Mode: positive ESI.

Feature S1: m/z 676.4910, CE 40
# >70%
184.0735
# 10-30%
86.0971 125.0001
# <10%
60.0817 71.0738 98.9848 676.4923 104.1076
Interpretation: phosphatidylcholine; PC 28:1; C36H70NO8P; [M+H]+. Observed at 3.9 min.
Peak assignments: 676.4923 precursor; 184.0735 C5H15NO4P+; 125.0001 C2H6O4P+; 86.0971 C5H12N+; 60.0817 C3H10N+

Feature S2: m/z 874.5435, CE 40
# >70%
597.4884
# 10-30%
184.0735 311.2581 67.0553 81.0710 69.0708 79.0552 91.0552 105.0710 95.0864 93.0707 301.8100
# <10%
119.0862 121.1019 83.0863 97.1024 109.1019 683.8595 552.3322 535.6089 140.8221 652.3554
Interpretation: Fragments are those of a phosphatidylinositol. Mass fits PI 36:5, C45H77O13P, as [M+NH4]+. Observed at 4.0 min.
Peak assignments: 597.4884 C32H70O7P+; 552.3322 C26H51NO9P+; 121.1019 C9H13+; 119.0862 C9H11+; 109.1019 C8H13+; 105.0710 C8H9+; 97.1024 C7H13+; 95.0864 C7H11+; 93.0707 C7H9+; 91.0552 C7H7+; 83.0863 C6H11+; 81.0710 C6H9+; 79.0552 C6H7+; 69.0708 C5H9+; 67.0553 C5H7+

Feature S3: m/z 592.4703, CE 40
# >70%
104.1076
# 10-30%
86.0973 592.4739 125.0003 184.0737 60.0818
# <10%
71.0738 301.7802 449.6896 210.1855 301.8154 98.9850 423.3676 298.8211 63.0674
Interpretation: [M+H]+ of LPC O-24:1, C32H66NO6P. Observed at 3.9 min.
Peak assignments: 592.4739 precursor; 184.0737 C5H15NO4P+; 125.0003 C2H6O4P+; 104.1076 C5H14NO+; 86.0973 C5H12N+; 60.0818 C3H10N+

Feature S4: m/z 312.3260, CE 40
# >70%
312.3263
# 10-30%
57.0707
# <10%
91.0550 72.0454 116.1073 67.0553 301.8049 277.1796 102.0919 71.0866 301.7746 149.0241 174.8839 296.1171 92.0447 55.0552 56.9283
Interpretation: Ion formula C20H42NO+; adduct and structure open. Observed at 3.7 min.
Chance of each structure for C20H41NO [M+H]+: Icosanamide, CCCCCCCCCCCCCCCCCCCC(N)=O: 0.08; N,N-dimethyloctadecanamide, CCCCCCCCCCCCCCCCCC(=O)N(C)C: 0.07; something else: 0.85
Peak assignments: 312.3263 precursor; 116.1073 C6H14NO+ (loss of C14H28); 102.0919 C5H12NO+; 72.0454 C3H6NO+; 71.0866 C5H11+; 67.0553 C5H7+; 57.0707 C4H9+; 55.0552 C4H7+

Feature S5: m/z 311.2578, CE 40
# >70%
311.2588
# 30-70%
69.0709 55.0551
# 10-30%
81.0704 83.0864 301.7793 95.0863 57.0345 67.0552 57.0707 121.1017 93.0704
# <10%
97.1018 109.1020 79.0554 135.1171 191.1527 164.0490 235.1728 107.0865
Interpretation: Ion formula C19H35O3+; adduct and structure open. Possibly formed in the source. Observed at 3.8 min.
Peak assignments: 311.2588 precursor; 135.1171 C10H15+ (loss of C9H20O3); 121.1017 C9H13+ (loss of C10H22O3); 109.1020 C8H13+; 107.0865 C8H11+; 97.1018 C7H13+; 95.0863 C7H11+; 93.0704 C7H9+; 83.0864 C6H11+; 81.0704 C6H9+; 79.0554 C6H7+; 69.0709 C5H9+; 67.0552 C5H7+; 57.0707 C4H9+; 57.0345 C3H5O+; 55.0551 C4H7+

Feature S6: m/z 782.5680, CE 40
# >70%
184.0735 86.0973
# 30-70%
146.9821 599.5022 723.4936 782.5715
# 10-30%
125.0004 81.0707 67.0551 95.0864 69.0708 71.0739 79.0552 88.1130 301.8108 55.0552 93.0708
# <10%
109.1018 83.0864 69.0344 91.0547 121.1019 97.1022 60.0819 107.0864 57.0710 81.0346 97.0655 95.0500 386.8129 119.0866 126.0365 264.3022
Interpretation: Ion formula C42H82NNaO8P+; adduct and structure open. Observed at 3.8 min.
Peak assignments: 782.5715 precursor; 146.9821 C2H5NaO4P+; 121.1019 C9H13+; 119.0866 C9H11+; 109.1018 C8H13+; 107.0864 C8H11+; 97.1022 C7H13+; 97.0655 C6H9O+; 95.0864 C7H11+; 95.0500 C6H7O+; 93.0708 C7H9+; 91.0547 C7H7+; 88.1130 C5H14N+; 86.0973 C5H12N+; 83.0864 C6H11+; 81.0707 C6H9+; 81.0346 C5H5O+; 79.0552 C6H7+; 69.0708 C5H9+; 69.0344 C4H5O+; 67.0551 C5H7+; 60.0819 C3H10N+; 57.0710 C4H9+; 55.0552 C4H7+

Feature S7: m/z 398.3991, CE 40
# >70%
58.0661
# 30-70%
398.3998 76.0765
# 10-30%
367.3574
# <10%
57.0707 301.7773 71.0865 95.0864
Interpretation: Ion C25H52NO2+, likely [M+H]+ of C25H51NO2; structure open. Observed at 3.9 min.
Peak assignments: 398.3998 precursor; 76.0765 C3H10NO+; 58.0661 C3H8N+; 57.0707 C4H9+

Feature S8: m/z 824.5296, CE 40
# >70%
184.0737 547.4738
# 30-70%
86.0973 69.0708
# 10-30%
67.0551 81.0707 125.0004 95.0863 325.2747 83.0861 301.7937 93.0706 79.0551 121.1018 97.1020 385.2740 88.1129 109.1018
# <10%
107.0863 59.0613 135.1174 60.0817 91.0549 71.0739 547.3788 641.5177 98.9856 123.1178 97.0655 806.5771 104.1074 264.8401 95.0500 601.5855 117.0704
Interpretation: The ion is best explained as C41H79NO13P+. Observed at 3.9 min.
Peak assignments: 547.4738 C35H63O4+; 547.3788 C29H56O7P+; 385.2740 C18H42O6P+; 325.2747 C20H37O3+; 184.0737 C5H15NO4P+; 135.1174 C10H15+; 125.0004 C2H6O4P+; 121.1018 C9H13+; 109.1018 C8H13+; 107.0863 C8H11+; 97.1020 C7H13+; 95.0863 C7H11+; 93.0706 C7H9+; 91.0549 C7H7+; 88.1129 C5H14N+; 86.0973 C5H12N+; 83.0861 C6H11+; 81.0707 C6H9+; 79.0551 C6H7+; 69.0708 C5H9+; 67.0551 C5H7+; 60.0817 C3H10N+

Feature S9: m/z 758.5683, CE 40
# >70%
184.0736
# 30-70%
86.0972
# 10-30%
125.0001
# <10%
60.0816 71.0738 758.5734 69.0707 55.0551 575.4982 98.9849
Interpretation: Lipid: PC 34:2 (C42H80NO8P, [M+H]+). Observed at 3.8 min.
Peak assignments: 758.5734 precursor; 184.0736 C5H15NO4P+; 125.0001 C2H6O4P+; 86.0972 C5H12N+; 60.0816 C3H10N+

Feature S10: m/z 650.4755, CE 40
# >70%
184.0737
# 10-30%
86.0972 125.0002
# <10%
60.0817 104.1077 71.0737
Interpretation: Lipid: PC 26:0 (C34H68NO8P, [M+H]+). Sum composition; the individual chains are not resolved. Observed at 3.8 min.
Peak assignments: 184.0737 C5H15NO4P+; 125.0002 C2H6O4P+; 86.0972 C5H12N+; 60.0817 C3H10N+

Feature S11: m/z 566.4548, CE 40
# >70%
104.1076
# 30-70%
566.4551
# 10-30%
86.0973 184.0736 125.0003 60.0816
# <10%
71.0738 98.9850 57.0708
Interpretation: Ion formula C30H65NO6P+; adduct and structure open. Class: Glycerophospholipids. Observed at 3.8 min.
Peak assignments: 566.4551 precursor; 184.0736 C5H15NO4P+; 125.0003 C2H6O4P+; 104.1076 C5H14NO+; 86.0973 C5H12N+; 60.0816 C3H10N+

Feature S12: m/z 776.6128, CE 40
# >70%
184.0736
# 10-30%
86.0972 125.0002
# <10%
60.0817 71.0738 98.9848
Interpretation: [M+H]+ of PC 35:0, C43H86NO8P. Observed at 4.0 min.
Peak assignments: 184.0736 C5H15NO4P+; 125.0002 C2H6O4P+; 86.0972 C5H12N+; 60.0817 C3H10N+

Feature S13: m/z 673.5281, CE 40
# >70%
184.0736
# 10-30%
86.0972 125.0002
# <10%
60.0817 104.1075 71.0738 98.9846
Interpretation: Fragments are those of a sphingomyelin. Mass fits SM 32:2;O2, C37H73N2O6P, as [M+H]+. Observed at 3.8 min.
Peak assignments: 184.0736 C5H15NO4P+; 125.0002 C2H6O4P+; 86.0972 C5H12N+; 60.0817 C3H10N+

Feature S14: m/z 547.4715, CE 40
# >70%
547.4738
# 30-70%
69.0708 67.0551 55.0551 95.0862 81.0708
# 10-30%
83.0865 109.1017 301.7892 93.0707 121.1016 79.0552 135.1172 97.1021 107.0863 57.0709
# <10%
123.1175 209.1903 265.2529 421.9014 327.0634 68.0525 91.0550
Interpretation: Ion C35H63O4+, likely [M+H-H2O]+ of C35H64O5; structure open. Observed at 4.0 min.
Peak assignments: 547.4738 precursor; 209.1903 C14H25O+; 135.1172 C10H15+; 123.1175 C9H15+; 121.1016 C9H13+; 109.1017 C8H13+; 107.0863 C8H11+; 97.1021 C7H13+; 95.0862 C7H11+; 93.0707 C7H9+; 91.0550 C7H7+; 83.0865 C6H11+; 81.0708 C6H9+; 79.0552 C6H7+; 69.0708 C5H9+; 67.0551 C5H7+; 57.0709 C4H9+; 55.0551 C4H7+

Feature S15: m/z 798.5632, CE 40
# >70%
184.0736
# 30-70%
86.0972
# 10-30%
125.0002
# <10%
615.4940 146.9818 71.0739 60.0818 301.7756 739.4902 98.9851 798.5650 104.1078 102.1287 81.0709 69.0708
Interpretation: Ion formula C42H82NNaO9P+; adduct and structure open. This ion alone may not settle the call. Observed at 4.0 min.
Peak assignments: 798.5650 precursor; 615.4940 C39H68O3P+ (loss of C3H14NNaO6); 146.9818 C2H5NaO4P+; 86.0972 C5H12N+; 60.0818 C3H10N+

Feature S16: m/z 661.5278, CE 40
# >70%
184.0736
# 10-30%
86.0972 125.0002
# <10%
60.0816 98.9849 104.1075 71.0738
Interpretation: Lipid: SM 31:1;O2 (C36H73N2O6P, [M+H]+). Sum composition; the individual chains are not resolved. Observed at 3.9 min.
Peak assignments: 184.0736 C5H15NO4P+; 125.0002 C2H6O4P+; 86.0972 C5H12N+; 60.0816 C3H10N+

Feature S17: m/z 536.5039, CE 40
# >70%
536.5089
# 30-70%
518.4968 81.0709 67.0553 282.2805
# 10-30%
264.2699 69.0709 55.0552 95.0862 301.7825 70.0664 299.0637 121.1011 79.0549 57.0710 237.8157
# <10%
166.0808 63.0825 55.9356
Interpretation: Fragments are those of a ceramide. Mass fits Cer 18:1;O2/16:1, C34H65NO3, as [M+H]+. Observed at 4.0 min.
Peak assignments: 536.5089 precursor; 518.4968 C34H64NO2+ (loss of H2O); 282.2805 C18H36NO+; 264.2699 C18H34N+; 121.1011 C9H13+; 95.0862 C7H11+; 81.0709 C6H9+; 79.0549 C6H7+; 70.0664 C4H8N+; 69.0709 C5H9+; 67.0553 C5H7+; 57.0710 C4H9+; 55.0552 C4H7+

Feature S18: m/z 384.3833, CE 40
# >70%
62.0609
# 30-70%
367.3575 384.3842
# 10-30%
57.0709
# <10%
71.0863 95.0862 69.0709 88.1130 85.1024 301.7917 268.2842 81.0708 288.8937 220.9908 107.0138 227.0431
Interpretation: Level 3: NAE 22:0 | C24H49NO2 | [M+H]+. The spectrum gives chain length, not branching or attachment site. Observed at 3.9 min.
Peak assignments: 384.3842 precursor; 95.0862 C7H11+; 88.1130 C5H14N+; 85.1024 C6H13+; 71.0863 C5H11+; 69.0709 C5H9+; 62.0609 C2H8NO+; 57.0709 C4H9+

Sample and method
Species: Homo sapiens
Acquired on: Thermo Q Exactive HF hybrid Orbitrap
Study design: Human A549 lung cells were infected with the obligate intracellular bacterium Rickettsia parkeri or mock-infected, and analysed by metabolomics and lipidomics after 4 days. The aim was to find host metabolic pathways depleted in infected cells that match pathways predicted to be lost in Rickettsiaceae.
Strain: A549
Time: 4 days
Treatment: mock infection (DMEM only)
Material: A549 cells
Dataset: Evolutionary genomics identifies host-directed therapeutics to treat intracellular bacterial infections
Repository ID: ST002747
